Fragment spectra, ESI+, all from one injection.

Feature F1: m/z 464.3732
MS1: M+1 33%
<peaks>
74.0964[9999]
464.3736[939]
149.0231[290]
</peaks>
Ion formula probably C28H50NO4+. Class: Steroids and steroid derivatives. Observed at 1165 s. Collision energy 21.
Peak assignments: 74.0964 C4H12N+ | 464.3736 precursor

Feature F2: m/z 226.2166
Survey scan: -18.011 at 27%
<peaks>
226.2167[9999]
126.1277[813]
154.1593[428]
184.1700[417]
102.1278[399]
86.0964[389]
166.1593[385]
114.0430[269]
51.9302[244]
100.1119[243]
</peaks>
Composition C14H28NO+; not identified further. Observed at 1149 s. Collision energy 21.
Peak assignments: 86.0964 C5H12N+ | 100.1119 C6H14N+ | 102.1278 C6H16N+ | 126.1277 C8H16N+ | 154.1593 C10H20N+ loss of C4H8O | 166.1593 C11H20N+ loss of C3H8O | 184.1700 C11H22NO+ loss of C3H6 | 226.2167 precursor

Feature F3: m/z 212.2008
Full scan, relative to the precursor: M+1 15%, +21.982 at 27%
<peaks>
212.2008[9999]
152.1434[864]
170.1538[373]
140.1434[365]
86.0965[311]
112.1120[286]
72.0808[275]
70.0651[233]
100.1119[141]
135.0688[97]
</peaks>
Composition C13H26NO+; not identified further. Observed at 1139 s. Collision energy 21.
Peak assignments: 70.0651 C4H8N+ | 72.0808 C4H10N+ | 86.0965 C5H12N+ | 100.1119 C6H14N+ | 112.1120 C7H14N+ | 140.1434 C9H18N+ loss of C4H8O | 152.1434 C10H18N+ loss of C3H8O | 170.1538 C10H20NO+ loss of C3H6 | 212.2008 precursor

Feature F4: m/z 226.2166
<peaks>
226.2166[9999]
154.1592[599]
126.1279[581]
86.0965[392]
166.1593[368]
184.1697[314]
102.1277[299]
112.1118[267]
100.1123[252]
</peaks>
Ion formula probably C14H28NO+. Observed at 1132 s. Collision energy 21.
Peak assignments: 86.0965 C5H12N+ | 100.1123 C6H14N+ | 102.1277 C6H16N+ | 112.1118 C7H14N+ | 126.1279 C8H16N+ | 154.1592 C10H20N+ loss of C4H8O | 166.1593 C11H20N+ loss of C3H8O | 184.1697 C11H22NO+ loss of C3H6 | 226.2166 precursor

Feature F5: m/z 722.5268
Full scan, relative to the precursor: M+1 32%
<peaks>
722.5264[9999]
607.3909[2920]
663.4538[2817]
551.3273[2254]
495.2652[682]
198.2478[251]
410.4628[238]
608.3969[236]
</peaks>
Unassigned. Observed at 1134 s. Collision energy 21.

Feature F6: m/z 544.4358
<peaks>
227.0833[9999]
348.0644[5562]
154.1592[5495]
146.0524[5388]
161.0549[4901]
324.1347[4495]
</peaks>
No confident match or formula. Observed at 1164 s. Collision energy 21.

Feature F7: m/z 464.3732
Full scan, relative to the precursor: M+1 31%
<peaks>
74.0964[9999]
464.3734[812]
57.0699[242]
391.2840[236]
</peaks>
Ion formula probably C28H50NO4+. Observed at 1147 s. Collision energy 21.
Peak assignments: 74.0964 C4H12N+ | 464.3734 precursor

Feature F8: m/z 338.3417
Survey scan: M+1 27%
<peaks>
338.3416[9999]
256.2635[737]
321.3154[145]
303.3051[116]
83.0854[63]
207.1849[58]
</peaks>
Composition C22H44NO+; not identified further. Observed at 1138 s. Collision energy 21.
Peak assignments: 83.0854 C6H11+ | 256.2635 C16H34NO+ loss of C6H10 | 303.3051 C22H39+ loss of H2O + NH3 | 321.3154 C22H41O+ loss of NH3 | 338.3416 precursor
Structure candidates for C22H43NO [M+H]+, most likely first: N-cyclohexylhexadecanamide, CCCCCCCCCCCCCCCC(=O)NC1CCCCC1: 22% | something else: 78%

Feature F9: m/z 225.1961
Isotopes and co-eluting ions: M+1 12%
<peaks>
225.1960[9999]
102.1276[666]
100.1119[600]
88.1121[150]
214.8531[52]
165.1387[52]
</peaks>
Best structure, with high confidence: Dicyclohexylurea, O=C(NC1CCCCC1)NC1CCCCC1 (C13H24N2O, [M+H]+). Observed at 1163 s. Collision energy 21.
Peak assignments: 88.1121 C5H14N+ | 100.1119 C6H14N+ (piece *NC1CCCCC1) | 102.1276 C6H16N+ | 165.1387 C10H17N2+ loss of C3H8O | 225.1960 precursor
Structure candidates for C13H24N2O [M+H]+, most likely first: Dicyclohexylurea, O=C(NC1CCCCC1)NC1CCCCC1: 92% | something else: 8%

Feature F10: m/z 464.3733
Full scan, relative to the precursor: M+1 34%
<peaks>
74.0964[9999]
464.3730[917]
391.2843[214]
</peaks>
Ion formula probably C28H50NO4+. Observed at 1130 s. Collision energy 21.
Peak assignments: 74.0964 C4H12N+ | 464.3730 precursor

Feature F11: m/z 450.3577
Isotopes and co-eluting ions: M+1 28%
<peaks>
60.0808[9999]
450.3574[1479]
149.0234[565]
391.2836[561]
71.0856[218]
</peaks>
Composition C27H48NO4+; not identified further. Observed at 1153 s. Collision energy 21.
Peak assignments: 60.0808 C3H10N+ | 149.0234 C8H5O3+ | 391.2836 C24H39O4+ loss of C3H9N | 450.3574 precursor

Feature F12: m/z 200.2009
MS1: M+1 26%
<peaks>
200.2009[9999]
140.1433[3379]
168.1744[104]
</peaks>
Likely formula C12H25NO ([M+H]+, ion C12H26NO+). Observed at 1134 s. Collision energy 21.
Peak assignments: 140.1433 C9H18N+ loss of C3H8O | 200.2009 precursor

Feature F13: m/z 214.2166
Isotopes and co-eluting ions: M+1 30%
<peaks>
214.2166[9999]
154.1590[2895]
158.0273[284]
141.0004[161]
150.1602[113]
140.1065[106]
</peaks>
Likely formula C13H27NO ([M+H]+, ion C13H28NO+). Observed at 1157 s. Collision energy 21.
Peak assignments: 154.1590 C10H20N+ loss of C3H8O | 214.2166 precursor

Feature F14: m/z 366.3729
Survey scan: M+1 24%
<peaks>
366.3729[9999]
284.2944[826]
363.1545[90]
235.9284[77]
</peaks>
Composition C24H48NO+; not identified further. Observed at 1161 s. Collision energy 21.
Peak assignments: 284.2944 C18H38NO+ loss of C6H10 | 366.3729 precursor

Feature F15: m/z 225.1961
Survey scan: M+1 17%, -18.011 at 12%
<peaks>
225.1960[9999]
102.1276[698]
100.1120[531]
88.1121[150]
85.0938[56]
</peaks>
Best structure, with high confidence: Dicyclohexylurea, O=C(NC1CCCCC1)NC1CCCCC1 (C13H24N2O, [M+H]+). Observed at 1137 s. Collision energy 21.
Peak assignments: 88.1121 C5H14N+ | 100.1120 C6H14N+ (piece *NC1CCCCC1) | 102.1276 C6H16N+ | 225.1960 precursor
Structure candidates for C13H24N2O [M+H]+, most likely first: Dicyclohexylurea, O=C(NC1CCCCC1)NC1CCCCC1: 92% | something else: 8%

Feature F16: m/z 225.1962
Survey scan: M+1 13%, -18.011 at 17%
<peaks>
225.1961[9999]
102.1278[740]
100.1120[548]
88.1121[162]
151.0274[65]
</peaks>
Best structure, with high confidence: Dicyclohexylurea, O=C(NC1CCCCC1)NC1CCCCC1 (C13H24N2O, [M+H]+). Observed at 1128 s. Collision energy 21.
Peak assignments: 88.1121 C5H14N+ | 100.1120 C6H14N+ (piece *NC1CCCCC1) | 102.1278 C6H16N+ | 225.1961 precursor
Structure candidates for C13H24N2O [M+H]+, most likely first: Dicyclohexylurea, O=C(NC1CCCCC1)NC1CCCCC1: 92% | something else: 8%

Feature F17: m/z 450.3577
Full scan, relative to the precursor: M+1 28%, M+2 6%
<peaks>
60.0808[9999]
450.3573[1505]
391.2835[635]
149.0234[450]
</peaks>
Composition C27H48NO4+; not identified further. Observed at 1127 s. Collision energy 21.
Peak assignments: 60.0808 C3H10N+ | 149.0234 C8H5O3+ | 391.2835 C24H39O4+ loss of C3H9N | 450.3573 precursor

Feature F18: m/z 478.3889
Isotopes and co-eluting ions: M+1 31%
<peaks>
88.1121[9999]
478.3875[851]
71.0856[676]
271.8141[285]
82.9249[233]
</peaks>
Composition C29H52NO4+; not identified further. Observed at 1168 s. Collision energy 21.
Peak assignments: 71.0856 C5H11+ | 88.1121 C5H14N+ | 478.3875 precursor

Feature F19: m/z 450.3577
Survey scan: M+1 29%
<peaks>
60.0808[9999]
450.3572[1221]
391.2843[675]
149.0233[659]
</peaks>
Composition C27H48NO4+; not identified further. Observed at 1144 s. Collision energy 21.
Peak assignments: 60.0808 C3H10N+ | 149.0233 C8H5O3+ | 391.2843 C24H39O4+ loss of C3H9N | 450.3572 precursor

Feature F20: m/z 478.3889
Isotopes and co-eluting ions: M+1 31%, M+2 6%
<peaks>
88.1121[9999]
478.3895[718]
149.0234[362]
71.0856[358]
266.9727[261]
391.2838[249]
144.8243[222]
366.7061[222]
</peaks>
Ion formula probably C29H52NO4+. Observed at 1142 s. Collision energy 21.
Peak assignments: 88.1121 C5H14N+ | 478.3895 precursor

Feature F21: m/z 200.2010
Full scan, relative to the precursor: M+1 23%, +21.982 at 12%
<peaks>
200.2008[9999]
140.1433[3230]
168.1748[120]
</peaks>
Likely formula C12H25NO ([M+H]+, ion C12H26NO+). Observed at 1125 s. Collision energy 21.
Peak assignments: 140.1433 C9H18N+ loss of C3H8O | 200.2008 precursor

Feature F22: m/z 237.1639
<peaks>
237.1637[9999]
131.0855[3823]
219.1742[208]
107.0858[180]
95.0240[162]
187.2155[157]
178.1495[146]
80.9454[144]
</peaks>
Composition C18H21+; not identified further. Observed at 1140 s. Collision energy 21.
Peak assignments: 107.0858 C8H11+ | 131.0855 C10H11+ | 237.1637 precursor

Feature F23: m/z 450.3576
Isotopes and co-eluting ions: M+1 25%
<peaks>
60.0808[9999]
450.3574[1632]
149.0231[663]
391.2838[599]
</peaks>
Composition C27H48NO4+; not identified further. Observed at 1162 s. Collision energy 21.
Peak assignments: 60.0808 C3H10N+ | 149.0231 C8H5O3+ | 391.2838 C24H39O4+ loss of C3H9N | 450.3574 precursor

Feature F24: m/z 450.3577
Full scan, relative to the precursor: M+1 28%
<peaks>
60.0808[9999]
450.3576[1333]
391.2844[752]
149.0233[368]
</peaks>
Composition C27H48NO4+; not identified further. Observed at 1136 s. Collision energy 21.
Peak assignments: 60.0808 C3H10N+ | 391.2844 C24H39O4+ loss of C3H9N | 450.3576 precursor

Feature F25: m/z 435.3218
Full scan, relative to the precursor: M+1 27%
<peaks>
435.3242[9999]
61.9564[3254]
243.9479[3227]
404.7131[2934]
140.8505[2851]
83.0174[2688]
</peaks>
No confident match or formula. Observed at 1126 s. Collision energy 21.

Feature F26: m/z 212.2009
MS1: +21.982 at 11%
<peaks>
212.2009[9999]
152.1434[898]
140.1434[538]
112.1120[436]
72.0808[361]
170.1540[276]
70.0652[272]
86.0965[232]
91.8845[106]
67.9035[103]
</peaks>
Composition C13H26NO+; not identified further. Observed at 1157 s. Collision energy 21.
Peak assignments: 70.0652 C4H8N+ | 72.0808 C4H10N+ | 86.0965 C5H12N+ | 112.1120 C7H14N+ | 140.1434 C9H18N+ loss of C4H8O | 152.1434 C10H18N+ loss of C3H8O | 170.1540 C10H20NO+ loss of C3H6 | 212.2009 precursor

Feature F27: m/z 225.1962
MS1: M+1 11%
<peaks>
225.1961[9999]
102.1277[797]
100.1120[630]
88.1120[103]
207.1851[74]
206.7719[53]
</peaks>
Best structure, with high confidence: Dicyclohexylurea, O=C(NC1CCCCC1)NC1CCCCC1 (C13H24N2O, [M+H]+). Class: Organic carbonic acids and derivatives. Observed at 1145 s. Collision energy 21.
Peak assignments: 88.1120 C5H14N+ | 100.1120 C6H14N+ (piece *NC1CCCCC1) | 102.1277 C6H16N+ | 207.1851 C13H23N2+ loss of H2O | 225.1961 precursor
Structure candidates for C13H24N2O [M+H]+, most likely first: Dicyclohexylurea, O=C(NC1CCCCC1)NC1CCCCC1: 92% | something else: 8%

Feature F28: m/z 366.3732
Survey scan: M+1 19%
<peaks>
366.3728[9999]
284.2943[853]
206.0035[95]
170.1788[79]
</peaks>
Composition C24H48NO+; not identified further. Observed at 1170 s. Collision energy 21.
Peak assignments: 284.2943 C18H38NO+ loss of C6H10 | 366.3728 precursor
Structure candidates for C24H47NO [M+H]+, most likely first: N-cyclohexyloctadecanamide, CCCCCCCCCCCCCCCCCC(=O)NC1CCCCC1: 9% | N-(3-ethylcyclobutyl)octadecanamide, CCCCCCCCCCCCCCCCCC(=O)NC1CC(CC)C1: 3% | something else: 88%

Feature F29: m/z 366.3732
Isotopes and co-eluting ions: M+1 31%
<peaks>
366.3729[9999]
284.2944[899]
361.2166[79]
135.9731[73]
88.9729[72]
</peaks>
Composition C24H48NO+; not identified further. Observed at 1126 s. Collision energy 21.
Peak assignments: 284.2944 C18H38NO+ loss of C6H10 | 366.3729 precursor
Structure candidates for C24H47NO [M+H]+, most likely first: N-cyclohexyloctadecanamide, CCCCCCCCCCCCCCCCCC(=O)NC1CCCCC1: 14% | N-(3-ethylcyclobutyl)octadecanamide, CCCCCCCCCCCCCCCCCC(=O)NC1CC(CC)C1: 3% | something else: 83%

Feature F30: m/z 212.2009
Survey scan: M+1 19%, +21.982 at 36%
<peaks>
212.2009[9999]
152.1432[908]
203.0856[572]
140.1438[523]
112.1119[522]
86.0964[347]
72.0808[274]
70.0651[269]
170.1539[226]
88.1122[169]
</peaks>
Composition C13H26NO+; not identified further. Observed at 1166 s. Collision energy 21.
Peak assignments: 70.0651 C4H8N+ | 72.0808 C4H10N+ | 86.0964 C5H12N+ | 88.1122 C5H14N+ | 112.1119 C7H14N+ | 140.1438 C9H18N+ loss of C4H8O | 152.1432 C10H18N+ loss of C3H8O | 170.1539 C10H20NO+ loss of C3H6 | 212.2009 precursor

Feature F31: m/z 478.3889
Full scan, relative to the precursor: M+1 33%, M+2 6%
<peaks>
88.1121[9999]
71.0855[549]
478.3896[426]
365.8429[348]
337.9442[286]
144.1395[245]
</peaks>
Composition C29H52NO4+; not identified further. Observed at 1160 s. Collision energy 21.
Peak assignments: 71.0855 C5H11+ | 88.1121 C5H14N+ | 478.3896 precursor

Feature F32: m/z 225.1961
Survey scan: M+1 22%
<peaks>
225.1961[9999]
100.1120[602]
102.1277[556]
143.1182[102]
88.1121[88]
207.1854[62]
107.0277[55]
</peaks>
Best structure, with high confidence: Dicyclohexylurea, O=C(NC1CCCCC1)NC1CCCCC1 (C13H24N2O, [M+H]+). Observed at 1154 s. Collision energy 21.
Peak assignments: 88.1121 C5H14N+ | 100.1120 C6H14N+ (piece *NC1CCCCC1) | 102.1277 C6H16N+ | 143.1182 C7H15N2O+ (piece *NC(=O)NC1CCCCC1) | 207.1854 C13H23N2+ loss of H2O | 225.1961 precursor
Structure candidates for C13H24N2O [M+H]+, most likely first: Dicyclohexylurea, O=C(NC1CCCCC1)NC1CCCCC1: 92% | something else: 8%

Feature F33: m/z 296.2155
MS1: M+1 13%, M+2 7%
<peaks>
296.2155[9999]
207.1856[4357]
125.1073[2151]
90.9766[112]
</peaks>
Formula C16H29N3S ([M+H]+), rings plus double bonds: 4. No structure assigned. Observed at 1136 s. Collision energy 21.
Peak assignments: 125.1073 C7H13N2+ | 207.1856 C13H23N2+ loss of C3H7NS | 296.2155 precursor

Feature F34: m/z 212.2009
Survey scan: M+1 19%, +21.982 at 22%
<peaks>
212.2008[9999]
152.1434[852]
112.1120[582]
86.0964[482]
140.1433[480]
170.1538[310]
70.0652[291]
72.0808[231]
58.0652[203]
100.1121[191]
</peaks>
Composition C13H26NO+; not identified further. Observed at 1130 s. Collision energy 21.
Peak assignments: 58.0652 C3H8N+ | 70.0652 C4H8N+ | 72.0808 C4H10N+ | 86.0964 C5H12N+ | 100.1121 C6H14N+ | 112.1120 C7H14N+ | 140.1433 C9H18N+ loss of C4H8O | 152.1434 C10H18N+ loss of C3H8O | 170.1538 C10H20NO+ loss of C3H6 | 212.2008 precursor

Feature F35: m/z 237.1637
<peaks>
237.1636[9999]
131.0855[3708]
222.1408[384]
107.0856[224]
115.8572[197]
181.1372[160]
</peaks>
Composition C18H21+; not identified further. Observed at 1169 s. Collision energy 21.
Peak assignments: 107.0856 C8H11+ | 131.0855 C10H11+ | 222.1408 C17H18+• | 237.1636 precursor

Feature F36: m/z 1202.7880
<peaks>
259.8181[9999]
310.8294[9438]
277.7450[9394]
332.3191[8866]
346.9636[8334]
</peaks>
Not annotated. Observed at 1158 s. Collision energy 21.

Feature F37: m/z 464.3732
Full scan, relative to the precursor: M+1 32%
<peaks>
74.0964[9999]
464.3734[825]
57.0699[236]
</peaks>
Ion formula probably C28H50NO4+. Observed at 1138 s. Collision energy 21.
Peak assignments: 74.0964 C4H12N+ | 464.3734 precursor

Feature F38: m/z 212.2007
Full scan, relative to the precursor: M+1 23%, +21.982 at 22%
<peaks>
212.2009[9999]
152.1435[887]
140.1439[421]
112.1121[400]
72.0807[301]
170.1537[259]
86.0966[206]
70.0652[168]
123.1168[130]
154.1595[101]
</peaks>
Composition C13H26NO+; not identified further. Observed at 1147 s. Collision energy 21.
Peak assignments: 70.0652 C4H8N+ | 72.0807 C4H10N+ | 86.0966 C5H12N+ | 112.1121 C7H14N+ | 123.1168 C9H15+ loss of C4H11NO | 140.1439 C9H18N+ loss of C4H8O | 152.1435 C10H18N+ loss of C3H8O | 154.1595 C10H20N+ loss of C3H6O | 170.1537 C10H20NO+ loss of C3H6 | 212.2009 precursor

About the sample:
Source: Homo sapiens; human cytomegalovirus
Mass spectrometer: Thermo Orbitrap Exploris 240
Treatment: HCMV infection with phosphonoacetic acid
Material: cultured primary fibroblast cells
Method: positive mode, reversed phase C18
Dose: 100 ug/mL
Strain: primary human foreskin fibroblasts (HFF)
Time: 72 hours post infection
Study: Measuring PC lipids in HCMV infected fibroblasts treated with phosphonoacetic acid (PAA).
